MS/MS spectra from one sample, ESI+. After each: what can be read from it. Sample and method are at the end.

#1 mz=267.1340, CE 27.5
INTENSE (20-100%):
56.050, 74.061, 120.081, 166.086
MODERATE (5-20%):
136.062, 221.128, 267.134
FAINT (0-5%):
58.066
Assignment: Putatively H-Thr-Phe-OH (C13H18N2O4, [M+H]+): CC(O)C(N)C(=O)NC(Cc1ccccc1)C(=O)O.
Assigned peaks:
267.134 C13H19N2O4+ precursor
221.128 C12H17N2O2+ (loss of CH2O2)
166.086 C9H12NO2+ (piece *NC(Cc1ccccc1)C(=O)O)
120.081 C8H10N+ phenylalanine immonium
74.061 C3H8NO+
58.066 C3H8N+
56.050 C3H6N+

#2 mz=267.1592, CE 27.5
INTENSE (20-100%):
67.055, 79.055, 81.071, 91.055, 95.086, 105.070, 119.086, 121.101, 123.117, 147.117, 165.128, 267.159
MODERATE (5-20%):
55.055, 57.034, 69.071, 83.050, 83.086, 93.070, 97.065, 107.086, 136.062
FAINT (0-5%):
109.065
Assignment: Ion formula C15H23O4+; adduct and structure open. Estimated probability 1.00.
Assigned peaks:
267.159 C15H23O4+ precursor
165.128 C11H17O+
147.117 C11H15+
123.117 C9H15+
121.101 C9H13+
119.086 C9H11+
109.065 C7H9O+
107.086 C8H11+
105.070 C8H9+
97.065 C6H9O+
95.086 C7H11+
93.070 C7H9+
91.055 C7H7+
83.086 C6H11+
83.050 C5H7O+
81.071 C6H9+
79.055 C6H7+
69.071 C5H9+
67.055 C5H7+
57.034 C3H5O+
55.055 C4H7+

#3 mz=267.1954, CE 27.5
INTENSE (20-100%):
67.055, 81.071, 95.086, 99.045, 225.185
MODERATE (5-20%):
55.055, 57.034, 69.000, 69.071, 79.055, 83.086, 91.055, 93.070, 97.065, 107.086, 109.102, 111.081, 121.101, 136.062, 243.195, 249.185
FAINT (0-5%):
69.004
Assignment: Ion formula C16H27O3+; adduct and structure open. Estimated probability 0.99.
Assigned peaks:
249.185 C16H25O2+ (loss of H2O)
225.185 C14H25O2+ (loss of C2H2O)
121.101 C9H13+
111.081 C7H11O+
109.102 C8H13+
107.086 C8H11+
99.045 C5H7O2+
97.065 C6H9O+
95.086 C7H11+
93.070 C7H9+
91.055 C7H7+
83.086 C6H11+
81.071 C6H9+
79.055 C6H7+
69.071 C5H9+
67.055 C5H7+
57.034 C3H5O+
55.055 C4H7+

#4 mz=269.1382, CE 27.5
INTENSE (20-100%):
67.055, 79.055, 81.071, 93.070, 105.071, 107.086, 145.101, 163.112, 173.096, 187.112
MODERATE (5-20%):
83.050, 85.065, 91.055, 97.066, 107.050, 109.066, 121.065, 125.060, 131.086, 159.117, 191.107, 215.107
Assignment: Ion formula C14H21O5+; adduct and structure open. Estimated probability 1.00.
Assigned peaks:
215.107 C14H15O2+ (loss of 3 H2O)
191.107 C12H15O2+ (loss of C2H6O3)
187.112 C13H15O+ (loss of CH6O4)
173.096 C12H13O+ (loss of C2H8O4)
163.112 C11H15O+
159.117 C12H15+
145.101 C11H13+
131.086 C10H11+
125.060 C7H9O2+
121.065 C8H9O+
109.066 C7H9O+
107.086 C8H11+
107.050 C7H7O+
105.071 C8H9+
97.066 C6H9O+
93.070 C7H9+
91.055 C7H7+
85.065 C5H9O+
83.050 C5H7O+
81.071 C6H9+
79.055 C6H7+
67.055 C5H7+

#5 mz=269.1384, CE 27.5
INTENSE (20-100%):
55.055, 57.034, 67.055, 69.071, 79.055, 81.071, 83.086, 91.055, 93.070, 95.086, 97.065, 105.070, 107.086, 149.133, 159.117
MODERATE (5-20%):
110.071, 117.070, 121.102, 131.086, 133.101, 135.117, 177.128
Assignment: Ion formula C14H21O5+; adduct and structure open. Estimated probability 0.96.
Assigned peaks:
177.128 C12H17O+ (loss of C2H4O4)
159.117 C12H15+
149.133 C11H17+
135.117 C10H15+
133.101 C10H13+
131.086 C10H11+
121.102 C9H13+
117.070 C9H9+
107.086 C8H11+
105.070 C8H9+
97.065 C6H9O+
95.086 C7H11+
93.070 C7H9+
91.055 C7H7+
83.086 C6H11+
81.071 C6H9+
79.055 C6H7+
69.071 C5H9+
67.055 C5H7+
57.034 C3H5O+
55.055 C4H7+

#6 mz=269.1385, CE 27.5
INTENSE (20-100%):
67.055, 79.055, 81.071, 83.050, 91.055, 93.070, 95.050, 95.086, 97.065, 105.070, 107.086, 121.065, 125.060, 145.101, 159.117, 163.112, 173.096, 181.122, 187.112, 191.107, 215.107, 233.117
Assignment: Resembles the [M+H-H2O]+ spectrum of Dihydroartemisinin (CC1CCC2C(C)C(O)OC3OC4(C)CCC1C32OO4, m/z 267.1591); the precursor differs by +O -CH2. Ion formula C14H21O5+. The link is tentative.
Assigned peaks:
233.117 C14H17O3+ (loss of 2 H2O)
215.107 C14H15O2+ (loss of 3 H2O)
191.107 C12H15O2+ (loss of C2H6O3)
187.112 C13H15O+ (loss of CH6O4)
173.096 C12H13O+ (loss of C2H8O4)
163.112 C11H15O+
145.101 C11H13+
125.060 C7H9O2+
121.065 C8H9O+
107.086 C8H11+
105.070 C8H9+
97.065 C6H9O+
95.086 C7H11+
95.050 C6H7O+
93.070 C7H9+
91.055 C7H7+
83.050 C5H7O+
81.071 C6H9+
79.055 C6H7+
67.055 C5H7+

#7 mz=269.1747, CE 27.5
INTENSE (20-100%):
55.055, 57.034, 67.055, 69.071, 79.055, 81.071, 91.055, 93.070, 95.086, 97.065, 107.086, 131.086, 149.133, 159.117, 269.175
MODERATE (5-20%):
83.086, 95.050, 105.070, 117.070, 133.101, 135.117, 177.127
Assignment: Ion formula C15H25O4+; adduct and structure open. Estimated probability 1.00.
Assigned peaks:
269.175 C15H25O4+ precursor
177.127 C12H17O+ (loss of C3H8O3)
159.117 C12H15+
149.133 C11H17+
135.117 C10H15+
133.101 C10H13+
131.086 C10H11+
117.070 C9H9+
107.086 C8H11+
105.070 C8H9+
97.065 C6H9O+
95.086 C7H11+
95.050 C6H7O+
93.070 C7H9+
91.055 C7H7+
83.086 C6H11+
81.071 C6H9+
79.055 C6H7+
69.071 C5H9+
67.055 C5H7+
57.034 C3H5O+
55.055 C4H7+

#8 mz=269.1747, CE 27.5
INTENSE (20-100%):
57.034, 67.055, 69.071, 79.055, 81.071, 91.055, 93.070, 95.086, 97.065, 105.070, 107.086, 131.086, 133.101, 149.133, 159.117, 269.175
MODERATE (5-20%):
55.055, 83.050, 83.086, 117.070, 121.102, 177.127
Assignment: Ion formula C15H25O4+; adduct and structure open. Estimated probability 1.00.
Assigned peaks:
269.175 C15H25O4+ precursor
177.127 C12H17O+ (loss of C3H8O3)
159.117 C12H15+
149.133 C11H17+
133.101 C10H13+
131.086 C10H11+
121.102 C9H13+
117.070 C9H9+
107.086 C8H11+
105.070 C8H9+
97.065 C6H9O+
95.086 C7H11+
93.070 C7H9+
91.055 C7H7+
83.086 C6H11+
83.050 C5H7O+
81.071 C6H9+
79.055 C6H7+
69.071 C5H9+
67.055 C5H7+
57.034 C3H5O+
55.055 C4H7+

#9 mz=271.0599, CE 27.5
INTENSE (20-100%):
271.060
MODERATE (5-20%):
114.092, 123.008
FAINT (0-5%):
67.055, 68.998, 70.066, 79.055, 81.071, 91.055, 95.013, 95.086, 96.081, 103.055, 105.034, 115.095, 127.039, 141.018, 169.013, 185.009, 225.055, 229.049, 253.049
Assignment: Ion formula C15H11O5+; adduct and structure open. Likely class: Flavonoids. Estimated probability 1.00.
Assigned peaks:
271.060 C15H11O5+ precursor
253.049 C15H9O4+ (loss of H2O)
225.055 C14H9O3+ (loss of CH2O2)
169.013 C7H5O5+
141.018 C6H5O4+
105.034 C7H5O+
103.055 C8H7+
95.013 C5H3O2+
91.055 C7H7+
68.998 C3HO2+

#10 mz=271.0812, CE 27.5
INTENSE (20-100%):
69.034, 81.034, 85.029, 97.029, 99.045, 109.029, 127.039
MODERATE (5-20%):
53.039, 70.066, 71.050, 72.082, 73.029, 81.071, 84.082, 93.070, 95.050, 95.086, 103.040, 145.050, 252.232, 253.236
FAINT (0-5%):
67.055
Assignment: Ion formula C12H15O7+; adduct and structure open. Estimated probability 0.99.
Assigned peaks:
145.050 C6H9O4+
127.039 C6H7O3+
109.029 C6H5O2+
103.040 C4H7O3+
99.045 C5H7O2+
97.029 C5H5O2+
95.086 C7H11+
95.050 C6H7O+
93.070 C7H9+
85.029 C4H5O2+
81.071 C6H9+
81.034 C5H5O+
73.029 C3H5O2+
71.050 C4H7O+
69.034 C4H5O+
67.055 C5H7+
53.039 C4H5+

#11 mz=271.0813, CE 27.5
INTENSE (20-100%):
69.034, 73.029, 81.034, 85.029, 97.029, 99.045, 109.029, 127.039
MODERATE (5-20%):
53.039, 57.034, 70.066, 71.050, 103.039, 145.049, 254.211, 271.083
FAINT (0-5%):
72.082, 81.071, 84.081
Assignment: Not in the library, but it fragments like 4,6-O-Benzylidene-D-glucopyranose (OC1OC2COC(c3ccccc3)OC2C(O)C1O) offset by +1.9793 = +O -CH2. So [M+H]+ of C12H14O7. The formula is firmer than the structure. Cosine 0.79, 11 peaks.
Assigned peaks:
271.083 C12H15O7+ precursor
145.049 C6H9O4+
127.039 C6H7O3+
109.029 C6H5O2+
99.045 C5H7O2+
97.029 C5H5O2+
85.029 C4H5O2+
81.034 C5H5O+
69.034 C4H5O+
57.034 C3H5O+

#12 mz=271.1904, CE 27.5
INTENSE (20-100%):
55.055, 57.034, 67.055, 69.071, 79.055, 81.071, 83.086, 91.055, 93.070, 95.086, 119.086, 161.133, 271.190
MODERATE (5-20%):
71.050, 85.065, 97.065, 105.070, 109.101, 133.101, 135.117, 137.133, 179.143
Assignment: Ion formula C15H27O4+; adduct and structure open. Estimated probability 1.00.
Assigned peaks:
271.190 C15H27O4+ precursor
179.143 C12H19O+ (loss of C3H8O3)
161.133 C12H17+
137.133 C10H17+
135.117 C10H15+
133.101 C10H13+
119.086 C9H11+
109.101 C8H13+
105.070 C8H9+
97.065 C6H9O+
95.086 C7H11+
93.070 C7H9+
91.055 C7H7+
85.065 C5H9O+
83.086 C6H11+
81.071 C6H9+
79.055 C6H7+
71.050 C4H7O+
69.071 C5H9+
67.055 C5H7+
57.034 C3H5O+
55.055 C4H7+

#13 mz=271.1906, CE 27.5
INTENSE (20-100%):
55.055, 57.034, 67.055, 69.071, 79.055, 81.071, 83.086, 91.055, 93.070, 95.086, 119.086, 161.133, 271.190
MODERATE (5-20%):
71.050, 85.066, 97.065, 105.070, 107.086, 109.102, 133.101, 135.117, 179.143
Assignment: Ion formula C15H27O4+; adduct and structure open. Estimated probability 1.00.
Assigned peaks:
271.190 C15H27O4+ precursor
179.143 C12H19O+ (loss of C3H8O3)
161.133 C12H17+
135.117 C10H15+
133.101 C10H13+
119.086 C9H11+
109.102 C8H13+
107.086 C8H11+
105.070 C8H9+
97.065 C6H9O+
95.086 C7H11+
93.070 C7H9+
91.055 C7H7+
85.066 C5H9O+
83.086 C6H11+
81.071 C6H9+
79.055 C6H7+
71.050 C4H7O+
69.071 C5H9+
67.055 C5H7+
57.034 C3H5O+
55.055 C4H7+

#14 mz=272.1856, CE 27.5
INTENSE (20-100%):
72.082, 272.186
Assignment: Ion formula C14H26NO4+; adduct and structure open. Estimated probability 0.95.
Assigned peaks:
272.186 C14H26NO4+ precursor
72.082 C4H10N+

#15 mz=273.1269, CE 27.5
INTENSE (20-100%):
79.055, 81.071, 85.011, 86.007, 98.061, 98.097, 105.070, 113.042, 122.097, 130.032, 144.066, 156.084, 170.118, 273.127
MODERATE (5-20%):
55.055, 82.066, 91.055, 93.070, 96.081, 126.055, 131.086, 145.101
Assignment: Tentative composition C12H21N2O3S+. Estimated probability 0.50.
Candidates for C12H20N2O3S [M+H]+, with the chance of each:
CCC=CCC1NC(C(=O)NCCC(=O)O)CS1 (in silico), p=0.13
not listed, p=0.87
Assigned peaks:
273.127 C12H21N2O3S+ precursor
170.118 C9H16NO2+
156.084 C8H14NS+
145.101 C11H13+
144.066 C6H10NO3+
131.086 C10H11+
130.032 C5H8NOS+
126.055 C6H8NO2+
122.097 C8H12N+
113.042 C6H9S+
105.070 C8H9+
98.097 C6H12N+
98.061 C5H8NO+
96.081 C6H10N+
93.070 C7H9+
91.055 C7H7+
86.007 C3H4NS+
85.011 C4H5S+
82.066 C5H8N+
81.071 C6H9+
79.055 C6H7+
55.055 C4H7+

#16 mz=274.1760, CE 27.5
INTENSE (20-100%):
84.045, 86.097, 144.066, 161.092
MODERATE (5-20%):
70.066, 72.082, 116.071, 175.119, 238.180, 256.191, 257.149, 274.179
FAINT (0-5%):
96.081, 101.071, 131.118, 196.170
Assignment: Likely formula C12H23N3O4 ([M+H]+, ion C12H24N3O4+). Likely class: Carboxylic acids and derivatives. Estimated probability 0.98.
Candidates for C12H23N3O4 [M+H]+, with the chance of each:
COC(=O)C(CCC(N)=O)NC(=O)C(N)CC(C)C (in silico), p=0.13
CCC(C)C(N)C(=O)NC(CCC(N)=O)C(=O)OC (in silico), p=0.05
not listed, p=0.82
Assigned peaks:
274.179 C12H24N3O4+ precursor
161.092 C6H13N2O3+
144.066 C6H10NO3+
131.118 C6H15N2O+
116.071 C5H10NO2+
101.071 C4H9N2O+
96.081 C6H10N+
86.097 C5H12N+
84.045 C4H6NO+
72.082 C4H10N+
70.066 C4H8N+

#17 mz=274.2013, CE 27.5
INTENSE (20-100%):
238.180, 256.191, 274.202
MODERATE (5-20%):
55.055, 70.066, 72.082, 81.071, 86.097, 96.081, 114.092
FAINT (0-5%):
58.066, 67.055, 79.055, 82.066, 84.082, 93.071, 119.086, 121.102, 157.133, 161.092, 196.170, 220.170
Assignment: Likely formula C14H27NO4 ([M+H]+, ion C14H28NO4+). Estimated probability 0.93.
Candidates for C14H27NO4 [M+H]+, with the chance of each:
CC1NC(CCCCCC(O)CC(=O)O)CCC1O (in silico), p=0.13
not listed, p=0.87
Assigned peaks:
274.202 C14H28NO4+ precursor
256.191 C14H26NO3+ (loss of H2O)
238.180 C14H24NO2+ (loss of 2 H2O)
220.170 C14H22NO+ (loss of 3 H2O)
196.170 C12H22NO+ (loss of C2H6O3)
121.102 C9H13+
119.086 C9H11+
114.092 C6H12NO+
96.081 C6H10N+
93.071 C7H9+
86.097 C5H12N+
84.082 C5H10N+
82.066 C5H8N+
81.071 C6H9+
79.055 C6H7+
72.082 C4H10N+
70.066 C4H8N+
67.055 C5H7+
58.066 C3H8N+
55.055 C4H7+

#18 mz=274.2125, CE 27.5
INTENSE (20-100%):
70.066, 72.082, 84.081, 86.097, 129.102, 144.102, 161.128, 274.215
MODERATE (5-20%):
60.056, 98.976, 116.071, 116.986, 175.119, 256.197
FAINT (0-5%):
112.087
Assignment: Likely formula C13H27N3O3 ([M+H]+, ion C13H28N3O3+). Likely class: Carboxylic acids and derivatives. Estimated probability 0.91.
Assigned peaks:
274.215 C13H28N3O3+ precursor
161.128 C7H17N2O2+
144.102 C7H14NO2+
129.102 C6H13N2O+
116.071 C5H10NO2+
112.087 C5H10N3+
86.097 C5H12N+
84.081 C5H10N+
72.082 C4H10N+
70.066 C4H8N+

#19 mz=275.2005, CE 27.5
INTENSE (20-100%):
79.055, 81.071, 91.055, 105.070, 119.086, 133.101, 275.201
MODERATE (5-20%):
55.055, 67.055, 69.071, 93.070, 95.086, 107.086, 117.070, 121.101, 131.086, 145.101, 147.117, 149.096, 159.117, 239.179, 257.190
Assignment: Ion formula C18H27O2+; adduct and structure open. Estimated probability 1.00.
Assigned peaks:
275.201 C18H27O2+ precursor
257.190 C18H25O+ (loss of H2O)
239.179 C18H23+ (loss of 2 H2O)
159.117 C12H15+
149.096 C10H13O+
147.117 C11H15+
145.101 C11H13+
133.101 C10H13+
131.086 C10H11+
121.101 C9H13+
119.086 C9H11+
117.070 C9H9+
107.086 C8H11+
105.070 C8H9+
95.086 C7H11+
93.070 C7H9+
91.055 C7H7+
81.071 C6H9+
79.055 C6H7+
69.071 C5H9+
67.055 C5H7+
55.055 C4H7+

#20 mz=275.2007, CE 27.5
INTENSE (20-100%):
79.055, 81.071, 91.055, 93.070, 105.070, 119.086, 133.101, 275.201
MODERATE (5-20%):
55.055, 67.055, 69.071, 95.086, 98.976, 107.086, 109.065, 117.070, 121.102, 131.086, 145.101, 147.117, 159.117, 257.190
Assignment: Ion formula C18H27O2+; adduct and structure open. Likely class: Fatty Acyls. Estimated probability 1.00.
Assigned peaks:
275.201 C18H27O2+ precursor
257.190 C18H25O+ (loss of H2O)
159.117 C12H15+
147.117 C11H15+
145.101 C11H13+
133.101 C10H13+
131.086 C10H11+
121.102 C9H13+
119.086 C9H11+
117.070 C9H9+
109.065 C7H9O+
107.086 C8H11+
105.070 C8H9+
95.086 C7H11+
93.070 C7H9+
91.055 C7H7+
81.071 C6H9+
79.055 C6H7+
69.071 C5H9+
67.055 C5H7+
55.055 C4H7+
